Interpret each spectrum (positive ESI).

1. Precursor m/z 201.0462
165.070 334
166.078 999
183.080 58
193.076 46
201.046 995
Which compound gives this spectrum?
Ion formula C13H10Cl+; adduct and structure open. (p = 1.00). RT 3.8 min.
Peak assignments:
  165.070: C13H9+ loss of HCl
  166.078: C13H10+•
  201.046: precursor

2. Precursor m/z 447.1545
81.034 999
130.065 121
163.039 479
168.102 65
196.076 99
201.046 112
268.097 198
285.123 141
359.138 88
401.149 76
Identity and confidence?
Likely formula C25H22N2O6 ([M+H]+, ion C25H23N2O6+). Class: Carboxylic acids and derivatives. (p = 0.98). RT 3.8 min.
Possible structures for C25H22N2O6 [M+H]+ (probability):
  22% O=C(O)C(Cc1c[nH]c2ccccc12)N(Cc1ccco1)C(=O)C=Cc1ccc(O)c(O)c1 (in silico)
  78% not listed
Peak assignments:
  81.034: C5H5O+
  130.065: C9H8N+
  163.039: C9H7O3+
  168.102: C9H14NO2+
  196.076: C13H10NO+
  268.097: C16H14NO3+
  285.123: C16H17N2O3+
  401.149: C24H21N2O4+ loss of CH2O2

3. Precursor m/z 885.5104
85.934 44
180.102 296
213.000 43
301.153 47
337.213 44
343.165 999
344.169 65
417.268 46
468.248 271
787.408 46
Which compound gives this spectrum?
Unknown. RT 3.8 min.

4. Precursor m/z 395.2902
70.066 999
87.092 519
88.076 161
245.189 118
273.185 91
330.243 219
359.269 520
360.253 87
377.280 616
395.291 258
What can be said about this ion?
Likely formula C22H38N2O4 ([M+H]+, ion C22H39N2O4+). (p = 0.84). RT 3.9 min.
Peak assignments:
  70.066: C4H8N+
  87.092: C4H11N2+
  88.076: C4H10NO+
  330.243: C21H32NO2+ loss of CH7NO2
  359.269: C22H35N2O2+ loss of 2 H2O
  360.253: C22H34NO3+ loss of H2O + NH3
  377.280: C22H37N2O3+ loss of H2O
  395.291: precursor

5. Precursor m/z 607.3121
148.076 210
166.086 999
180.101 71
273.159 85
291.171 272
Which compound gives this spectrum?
Ion formula C33H43N4O7+; adduct and structure open. Class: Tetrapyrroles and derivatives. (p = 0.97). RT 3.9 min.
Peak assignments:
  148.076: C9H10NO+
  166.086: C9H12NO2+
  273.159: C16H21N2O2+
  291.171: C16H23N2O3+

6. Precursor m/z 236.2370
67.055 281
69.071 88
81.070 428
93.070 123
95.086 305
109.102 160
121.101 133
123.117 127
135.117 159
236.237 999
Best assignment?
Likely formula C16H29N ([M+H]+, ion C16H30N+). (p = 0.81). RT 3.9 min.
Possible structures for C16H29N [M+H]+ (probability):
  12% CCCCC=CC=CC=CCCCCCCN (in silico)
  88% not listed
Peak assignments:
  67.055: C5H7+
  69.071: C5H9+
  81.070: C6H9+
  93.070: C7H9+
  95.086: C7H11+
  109.102: C8H13+
  121.101: C9H13+
  123.117: C9H15+
  135.117: C10H15+
  236.237: precursor

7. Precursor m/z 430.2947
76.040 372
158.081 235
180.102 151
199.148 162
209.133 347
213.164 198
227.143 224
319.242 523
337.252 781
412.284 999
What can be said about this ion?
Ion formula C26H40NO4+; adduct and structure open. Class: Steroids and steroid derivatives. (p = 1.00). RT 3.9 min.
Peak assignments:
  76.040: C2H6NO2+
  158.081: C7H12NO3+
  180.102: C10H14NO2+
  199.148: C15H19+
  209.133: C16H17+
  213.164: C16H21+
  227.143: C16H19O+
  319.242: C24H31+
  337.252: C24H33O+ loss of C2H7NO3
  412.284: C26H38NO3+ loss of H2O

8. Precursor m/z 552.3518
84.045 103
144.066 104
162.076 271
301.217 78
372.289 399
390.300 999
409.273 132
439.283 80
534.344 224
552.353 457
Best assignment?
Ion formula probably C30H50NO8+. (p = 0.77). RT 3.9 min.
Peak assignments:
  84.045: C4H6NO+
  144.066: C6H10NO3+
  162.076: C6H12NO4+
  301.217: C20H29O2+
  372.289: C24H38NO2+
  390.300: C24H40NO3+
  409.273: C27H37O3+
  534.344: C30H48NO7+ loss of H2O
  552.353: precursor

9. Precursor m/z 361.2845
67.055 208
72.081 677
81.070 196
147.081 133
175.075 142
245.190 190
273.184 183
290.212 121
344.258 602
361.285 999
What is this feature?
Ion formula C22H37N2O2+; adduct and structure open. (p = 0.99). RT 4.0 min.
Peak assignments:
  67.055: C5H7+
  72.081: C4H10N+
  81.070: C6H9+
  147.081: C10H11O+
  175.075: C11H11O2+
  245.190: C17H25O+
  290.212: C18H28NO2+ loss of C4H9N
  344.258: C22H34NO2+ loss of NH3
  361.285: precursor

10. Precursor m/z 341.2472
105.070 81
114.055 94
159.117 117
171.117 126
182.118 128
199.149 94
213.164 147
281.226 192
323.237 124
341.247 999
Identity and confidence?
Ion formula C23H33O2+; adduct and structure open. (p = 1.00). RT 4.0 min.
Peak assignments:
  105.070: C8H9+
  159.117: C12H15+
  171.117: C13H15+
  199.149: C15H19+
  213.164: C16H21+
  281.226: C21H29+ loss of C2H4O2
  323.237: C23H31O+ loss of H2O
  341.247: precursor

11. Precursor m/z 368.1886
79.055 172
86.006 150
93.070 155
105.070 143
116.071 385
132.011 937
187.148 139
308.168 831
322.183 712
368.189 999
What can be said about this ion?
Likely formula C19H29NO4S ([M+H]+, ion C19H30NO4S+). (p = 0.89). RT 4.0 min.
Peak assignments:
  79.055: C6H7+
  86.006: C3H4NS+
  93.070: C7H9+
  105.070: C8H9+
  116.071: C5H10NO2+
  132.011: C4H6NO2S+
  187.148: C14H19+
  308.168: C17H26NO2S+ loss of C2H4O2
  322.183: C18H28NO2S+ loss of CH2O2
  368.189: precursor

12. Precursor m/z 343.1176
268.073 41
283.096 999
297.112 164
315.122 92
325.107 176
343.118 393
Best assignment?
Ion formula C19H19O6+; adduct and structure open. (p = 1.00). RT 4.0 min.
Peak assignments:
  283.096: C17H15O4+ loss of C2H4O2
  297.112: C18H17O4+ loss of CH2O2
  315.122: C18H19O5+ loss of CO
  325.107: C19H17O5+ loss of H2O
  343.118: precursor

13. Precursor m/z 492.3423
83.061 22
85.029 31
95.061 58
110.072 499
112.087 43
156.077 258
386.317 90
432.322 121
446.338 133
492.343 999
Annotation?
Ion formula C27H46N3O5+; adduct and structure open. (p = 0.99). RT 4.1 min.
Peak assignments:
  83.061: C4H7N2+
  85.029: C4H5O2+
  95.061: C5H7N2+
  110.072: C5H8N3+
  112.087: C5H10N3+
  156.077: C6H10N3O2+
  386.317: C24H40N3O+
  432.322: C25H42N3O3+ loss of C2H4O2
  446.338: C26H44N3O3+ loss of CH2O2
  492.343: precursor

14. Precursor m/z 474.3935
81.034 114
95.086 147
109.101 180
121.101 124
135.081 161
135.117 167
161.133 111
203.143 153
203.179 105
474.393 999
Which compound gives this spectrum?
Ion formula C30H52NO3+; adduct and structure open. (p = 0.98). RT 4.1 min.
Peak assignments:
  81.034: C5H5O+
  95.086: C7H11+
  109.101: C8H13+
  121.101: C9H13+
  135.081: C9H11O+
  135.117: C10H15+
  161.133: C12H17+
  203.143: C14H19O+
  203.179: C15H23+
  474.393: precursor

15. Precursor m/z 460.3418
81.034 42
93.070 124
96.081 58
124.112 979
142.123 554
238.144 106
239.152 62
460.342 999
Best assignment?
Ion formula C28H46NO4+; adduct and structure open. (p = 0.98). RT 4.1 min.
Peak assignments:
  81.034: C5H5O+
  93.070: C7H9+
  96.081: C6H10N+
  124.112: C8H14N+
  142.123: C8H16NO+
  238.144: C13H20NO3+
  460.342: precursor

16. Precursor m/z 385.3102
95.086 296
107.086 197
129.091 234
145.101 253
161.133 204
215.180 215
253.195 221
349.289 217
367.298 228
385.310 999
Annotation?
Ion formula C26H41O2+; adduct and structure open. (p = 1.00). RT 4.1 min.
Peak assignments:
  95.086: C7H11+
  107.086: C8H11+
  129.091: C7H13O2+
  145.101: C11H13+
  161.133: C12H17+
  215.180: C16H23+
  253.195: C19H25+
  349.289: C26H37+ loss of 2 H2O
  385.310: precursor

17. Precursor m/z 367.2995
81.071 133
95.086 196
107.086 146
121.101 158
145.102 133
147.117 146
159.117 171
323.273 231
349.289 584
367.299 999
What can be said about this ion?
Ion formula C26H39O+; adduct and structure open. (p = 0.97). RT 4.1 min.
Possible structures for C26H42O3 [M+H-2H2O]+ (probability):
  11% CCC(=O)CCC(C)C1CCC2C3C(O)C=C4CC(O)CCC4(C)C3CCC12C (in silico)
  5% CC12CCC(O)CC1=CCC1C2CCC2(C)C(CCCC3(O)CCOC3)CCC12
  3% C=CC(=O)CCC(C)C1CCC2C3CC(O)C4CC(O)CCC4(C)C3CCC12C (in silico)
  81% not listed
Peak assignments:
  81.071: C6H9+
  95.086: C7H11+
  107.086: C8H11+
  121.101: C9H13+
  145.102: C11H13+
  147.117: C11H15+
  159.117: C12H15+
  323.273: C24H35+ loss of C2H4O
  349.289: C26H37+ loss of H2O
  367.299: precursor

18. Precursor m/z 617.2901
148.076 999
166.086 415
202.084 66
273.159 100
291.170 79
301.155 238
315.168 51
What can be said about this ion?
Unknown. RT 4.2 min.

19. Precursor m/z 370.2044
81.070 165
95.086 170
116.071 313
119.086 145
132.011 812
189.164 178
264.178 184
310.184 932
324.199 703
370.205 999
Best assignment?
Likely formula C19H31NO4S ([M+H]+, ion C19H32NO4S+). (p = 0.87). RT 4.2 min.
Peak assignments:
  81.070: C6H9+
  95.086: C7H11+
  116.071: C5H10NO2+
  119.086: C9H11+
  132.011: C4H6NO2S+
  189.164: C14H21+
  264.178: C16H26NS+
  310.184: C17H28NO2S+ loss of C2H4O2
  324.199: C18H30NO2S+ loss of CH2O2
  370.205: precursor

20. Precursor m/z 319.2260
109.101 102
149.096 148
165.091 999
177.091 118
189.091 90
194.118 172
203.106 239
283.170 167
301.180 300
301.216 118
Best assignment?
Ion formula C20H31O3+; adduct and structure open. (p = 0.99). RT 4.2 min.
Possible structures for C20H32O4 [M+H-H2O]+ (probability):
  24% CC1(C(=O)O)CCCC2(C)C3CCC4CC3(CCC12)CC4(O)CO
  76% not listed
Peak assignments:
  109.101: C8H13+
  149.096: C10H13O+
  165.091: C10H13O2+
  177.091: C11H13O2+
  189.091: C12H13O2+
  203.106: C13H15O2+
  301.216: C20H29O2+ loss of H2O

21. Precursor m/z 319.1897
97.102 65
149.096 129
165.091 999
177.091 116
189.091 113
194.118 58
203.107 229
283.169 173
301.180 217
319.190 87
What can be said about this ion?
Ion formula C19H27O4+; adduct and structure open. (p = 1.00). RT 4.2 min.
Peak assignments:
  97.102: C7H13+
  149.096: C10H13O+
  165.091: C10H13O2+
  177.091: C11H13O2+
  189.091: C12H13O2+
  203.107: C13H15O2+
  283.169: C19H23O2+ loss of 2 H2O
  301.180: C19H25O3+ loss of H2O
  319.190: precursor

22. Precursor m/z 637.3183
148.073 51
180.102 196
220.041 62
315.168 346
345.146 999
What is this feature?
No confident match or formula. RT 4.3 min.

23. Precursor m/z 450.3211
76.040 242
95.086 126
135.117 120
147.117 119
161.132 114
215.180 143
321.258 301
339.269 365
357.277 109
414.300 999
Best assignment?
[M+H]+, C26H43NO5, CC(CCC(=O)NCC(=O)O)C1CCC2C3C(O)CC4CC(O)CCC4(C)C3CCC12C, Glycoursodeoxycholic acid [level 2] The isomer glycodeoxycholic acid (CC(CCC(=O)NCC(=O)O)C1CCC2C3CCC4CC(O)CCC4(C)C3CC(O)C12C) fits about as well. RT 4.4 min.
Peak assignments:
  76.040: C2H6NO2+
  95.086: C7H11+
  135.117: C10H15+
  147.117: C11H15+
  161.132: C12H17+
  215.180: C16H23+
  321.258: C24H33+
  339.269: C24H35O+
  414.300: C26H40NO3+ loss of 2 H2O

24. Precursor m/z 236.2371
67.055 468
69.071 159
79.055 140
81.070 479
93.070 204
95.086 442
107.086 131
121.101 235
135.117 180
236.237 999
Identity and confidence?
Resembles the [M+H-H2O]+ spectrum of FA 16:1 (m/z 237.2213); the precursor differs by +HN -O. That gives C16H30N+. Probably O replaced by NH (such as acid to amide); the site is not known. Treat the relationship as a lead only. RT 4.4 min.
Peak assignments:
  67.055: C5H7+
  69.071: C5H9+
  79.055: C6H7+
  81.070: C6H9+
  93.070: C7H9+
  95.086: C7H11+
  107.086: C8H11+
  121.101: C9H13+
  135.117: C10H15+
  236.237: precursor

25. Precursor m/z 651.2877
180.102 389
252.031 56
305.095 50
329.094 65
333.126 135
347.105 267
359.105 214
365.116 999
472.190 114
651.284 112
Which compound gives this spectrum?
No confident match or formula. RT 4.4 min.

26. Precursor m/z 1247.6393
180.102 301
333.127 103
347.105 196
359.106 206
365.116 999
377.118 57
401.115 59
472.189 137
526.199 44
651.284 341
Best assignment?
Unassigned. RT 4.4 min.

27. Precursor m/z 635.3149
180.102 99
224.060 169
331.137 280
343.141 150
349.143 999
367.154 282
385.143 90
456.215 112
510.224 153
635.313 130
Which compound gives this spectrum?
Unassigned. RT 4.4 min.

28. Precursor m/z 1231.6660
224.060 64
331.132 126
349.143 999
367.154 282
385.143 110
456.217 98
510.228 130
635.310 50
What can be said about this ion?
Unknown. RT 4.4 min.

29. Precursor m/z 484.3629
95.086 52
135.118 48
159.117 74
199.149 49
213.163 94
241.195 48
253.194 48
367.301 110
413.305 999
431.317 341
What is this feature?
[M+NH4]+ of C27H46O6: CC(CCCC(CO)C(=O)O)C1CCC2C3C(O)CC4CC(O)CCC4(C)C3CC(O)C12C, or an isomer much like it. (p = 0.91). RT 4.5 min.
Possible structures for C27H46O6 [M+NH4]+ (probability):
  24% CC(CCC(O)C(C)C(=O)O)C1CCC2C3C(O)CC4CC(O)CCC4(C)C3CC(O)C12C
  13% CC(CCCC(CO)C(=O)O)C1CCC2C3C(O)CC4CC(O)CCC4(C)C3CC(O)C12C
  4% CC(CC(O)CC(C)C1CCC2C3C(O)CC4CC(O)CCC4(C)C3CC(O)C12C)C(=O)O
  3% CC(CCCC(C)C1CCC2C3C(O)CC4CC(O)C(O)CC4(C)C3CC(O)C12C)C(=O)O
  56% not listed
Peak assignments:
  95.086: C7H11+
  135.118: C10H15+
  159.117: C12H15+
  199.149: C15H19+
  241.195: C18H25+
  367.301: C26H39O+
  413.305: C27H41O3+ loss of H9NO3
  431.317: C27H43O4+ loss of 2 H2O + NH3

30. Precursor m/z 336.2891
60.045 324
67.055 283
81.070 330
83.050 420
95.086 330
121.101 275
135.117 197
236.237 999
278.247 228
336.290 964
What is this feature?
Ion formula C21H38NO2+; adduct and structure open. (p = 0.99). RT 4.5 min.
Peak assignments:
  60.045: C2H6NO+
  67.055: C5H7+
  81.070: C6H9+
  83.050: C5H7O+
  95.086: C7H11+
  121.101: C9H13+
  135.117: C10H15+
  236.237: C16H30N+
  278.247: C18H32NO+ loss of C3H6O
  336.290: precursor

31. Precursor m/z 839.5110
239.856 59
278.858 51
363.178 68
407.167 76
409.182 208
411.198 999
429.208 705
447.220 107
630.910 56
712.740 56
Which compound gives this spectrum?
Unassigned. RT 4.6 min.

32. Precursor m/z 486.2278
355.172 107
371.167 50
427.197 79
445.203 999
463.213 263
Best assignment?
No confident match or formula. RT 4.6 min.

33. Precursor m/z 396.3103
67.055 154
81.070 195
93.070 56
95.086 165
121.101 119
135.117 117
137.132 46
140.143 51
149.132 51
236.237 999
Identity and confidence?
Ion formula C23H42NO4+; adduct and structure open. (p = 0.94). RT 4.6 min.
Peak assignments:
  67.055: C5H7+
  81.070: C6H9+
  93.070: C7H9+
  95.086: C7H11+
  121.101: C9H13+
  135.117: C10H15+
  137.132: C10H17+
  140.143: C9H18N+
  149.132: C11H17+
  236.237: C16H30N+

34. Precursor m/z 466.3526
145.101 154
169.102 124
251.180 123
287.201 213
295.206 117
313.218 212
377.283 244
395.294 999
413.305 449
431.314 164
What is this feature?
Likely formula C27H44O5 ([M+NH4]+, ion C27H48NO5+). (p = 0.94). RT 4.7 min.
Possible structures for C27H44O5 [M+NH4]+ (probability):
  15% 3alpha,12alpha-Dihydroxy-7-oxo-5beta-cholestan-26-oic acid, CC(CCCC(C)C1CCC2C3C(=O)CC4CC(O)CCC4(C)C3CC(O)C12C)C(=O)O
  4% CC1(C)CCC(C(C)(O)C2CCC3(O)C4=CCC5CC(O)C(O)CC5(C)C4CCC23C)O1
  81% not listed
Peak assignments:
  145.101: C11H13+
  169.102: C13H13+
  251.180: C19H23+
  395.294: C27H39O2+ loss of H9NO3
  413.305: C27H41O3+ loss of 2 H2O + NH3

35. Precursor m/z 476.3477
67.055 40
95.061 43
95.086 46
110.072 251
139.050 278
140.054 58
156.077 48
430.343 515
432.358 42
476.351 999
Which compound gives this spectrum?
Ion formula C27H46N3O4+; adduct and structure open. (p = 0.99). RT 4.7 min.
Peak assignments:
  67.055: C5H7+
  95.061: C5H7N2+
  95.086: C7H11+
  110.072: C5H8N3+
  139.050: C6H7N2O2+
  156.077: C6H10N3O2+
  430.343: C26H44N3O2+ loss of CH2O2
  432.358: C26H46N3O2+ loss of CO2
  476.351: precursor

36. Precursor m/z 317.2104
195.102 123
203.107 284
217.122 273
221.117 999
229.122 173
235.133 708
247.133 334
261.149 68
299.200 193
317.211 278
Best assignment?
Ion formula C20H29O3+; adduct and structure open. (p = 1.00). RT 4.7 min.
Peak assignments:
  195.102: C11H15O3+
  203.107: C13H15O2+
  217.122: C14H17O2+
  221.117: C13H17O3+ loss of C7H12
  229.122: C15H17O2+ loss of C5H12O
  235.133: C14H19O3+ loss of C6H10
  247.133: C15H19O3+ loss of C5H10
  261.149: C16H21O3+ loss of C4H8
  299.200: C20H27O2+ loss of H2O
  317.211: precursor

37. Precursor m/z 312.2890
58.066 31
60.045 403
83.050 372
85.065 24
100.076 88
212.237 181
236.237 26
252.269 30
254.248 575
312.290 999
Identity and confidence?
Ion formula C19H38NO2+; adduct and structure open. (p = 0.97). RT 4.7 min.
Peak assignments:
  58.066: C3H8N+
  60.045: C2H6NO+
  83.050: C5H7O+
  85.065: C5H9O+
  100.076: C5H10NO+
  212.237: C14H30N+
  236.237: C16H30N+ loss of C3H8O2
  252.269: C17H34N+ loss of C2H4O2
  254.248: C16H32NO+ loss of C3H6O
  312.290: precursor

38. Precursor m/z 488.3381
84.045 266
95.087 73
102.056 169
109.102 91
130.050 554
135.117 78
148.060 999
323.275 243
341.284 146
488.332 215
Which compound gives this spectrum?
Ion formula probably C29H46NO5+. This ion alone may not settle the call. (p = 0.64). RT 4.8 min.
Peak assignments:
  84.045: C4H6NO+
  95.087: C7H11+
  102.056: C4H8NO2+
  109.102: C8H13+
  130.050: C5H8NO3+
  135.117: C10H15+
  148.060: C5H10NO4+
  323.275: C24H35+
  341.284: C24H37O+
  488.332: precursor

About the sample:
Sample origin: Homo sapiens
Instrument: Q Exactive
Time: visit T1
Extract: methanol-water (1:1)
Clinical group: rheumatoid arthritis
Treatment: anti-inflammatory diet
Material: feces
Method: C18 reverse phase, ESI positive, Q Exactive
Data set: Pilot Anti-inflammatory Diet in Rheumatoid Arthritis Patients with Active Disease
Tags: rheumatoid arthritis, diet
MassIVE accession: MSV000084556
